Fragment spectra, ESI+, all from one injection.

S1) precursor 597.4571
{"peaks": [[85.0996, 243], [89.0593, 948, "C4H9O2+"], [127.1481, 139, "C9H19+"], [133.0851, 999, "C6H13O3+"], [177.1122, 422, "C8H17O4+"], [227.2372, 134, "C15H31O+"], [271.2608, 138], [594.3464, 133], [595.3443, 144], [597.4573, 166, "precursor"]]}
C31H65O10+; most likely C31H64O10 as [M+H]+. No structure assigned. Likely class: Organooxygen compounds. Observed at 300 s.
Chance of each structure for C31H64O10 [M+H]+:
  CCCCCCCCCCCCCOCCOCCOCCOCCOCCOCCOCCOCCOCCO, p=0.26
  CC(C)CCCCCCCCCCOCCOCCOCCOCCOCCOCCOCCOCCOCCO, p=0.04
  CCCCCCCCCCC(C)COCCOCCOCCOCCOCCOCCOCCOCCOCCO, p=0.03
  not listed, p=0.67

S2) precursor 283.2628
{"peaks": [[83.0848, 496, "C6H11+"], [85.1014, 461, "C6H13+ (C12H22O2 lost)"], [97.1005, 441, "C7H13+ (C11H22O2 lost)"], [135.1160, 552, "C10H15+ (C8H20O2 lost)"], [139.1115, 380, "C9H15O+ (C9H20O lost)"], [149.1318, 410, "C11H17+ (C7H18O2 lost)"], [153.1281, 357, "C10H17O+ (C8H18O lost)"], [177.1648, 378], [247.2413, 999, "C18H31+ (2 H2O lost)"], [265.2512, 719, "C18H33O+ (H2O lost)"]]}
Ion formula C18H35O2+; adduct and structure open. Observed at 301 s.

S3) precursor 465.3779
{"peaks": [[85.1020, 252, "C6H13+"], [89.0600, 999], [107.0694, 84, "C4H11O3+"], [111.1166, 110, "C8H15+"], [113.1325, 92, "C8H17+"], [133.0849, 651], [177.1111, 261], [195.1214, 124, "C8H19O5+"], [283.1711, 400], [465.3759, 147, "precursor"]]}
C25H53O7+; most likely C25H52O7 as [M+H]+. No structure assigned. Likely class: Organooxygen compounds. Observed at 308 s.
Chance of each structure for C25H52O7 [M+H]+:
  CCCCCCCCCCCCCOCCOCCOCCOCCOCCOCCO, p=0.38
  CC(C)CCCCCCCCCCOCCOCCOCCOCCOCCOCCO, p=0.06
  not listed, p=0.56

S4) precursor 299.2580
{"peaks": [[81.0703, 315, "C6H9+"], [83.0853, 271, "C6H11+"], [95.0854, 277, "C7H11+"], [97.1018, 249, "C7H13+"], [123.1170, 326, "C9H15+ (C9H20O3 lost)"], [141.1275, 841, "C9H17O+ (C9H18O2 lost)"], [245.2250, 279, "C18H29+ (3 H2O lost)"], [253.2517, 530, "C17H33O+ (CH2O2 lost)"], [263.2400, 236], [299.2570, 999, "precursor"]]}
Ion formula C18H35O3+; adduct and structure open. Likely class: Fatty Acyls. Observed at 311 s.

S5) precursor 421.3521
{"peaks": [[85.1012, 103, "C6H13+"], [89.0596, 999], [99.1149, 79], [133.0860, 617], [141.1644, 67, "C10H21+"], [177.1136, 292], [239.1491, 433, "C10H23O6+ (C13H26 lost)"], [250.1416, 122], [271.2578, 78], [421.3492, 234, "precursor"]]}
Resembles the [M+H]+ spectrum of Laureth-5 (CCCCCCCCCCCCOCCOCCOCCOCCOCCO, m/z 407.3367); the precursor differs by +CH2. Formula C23H48O6, [M+H]+. The link is tentative. Observed at 313 s.

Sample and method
Source: Homo sapiens
Mass spectrometer: maXis
Preparation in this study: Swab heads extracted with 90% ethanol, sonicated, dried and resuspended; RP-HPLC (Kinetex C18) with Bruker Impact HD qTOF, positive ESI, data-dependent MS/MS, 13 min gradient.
Sample: material: feces (swab extract); method: RP C18 LC-MS/MS positive, maXis qTOF; extract: 90% ethanol
Study: AMG 500 antibiotics 09222016
Repository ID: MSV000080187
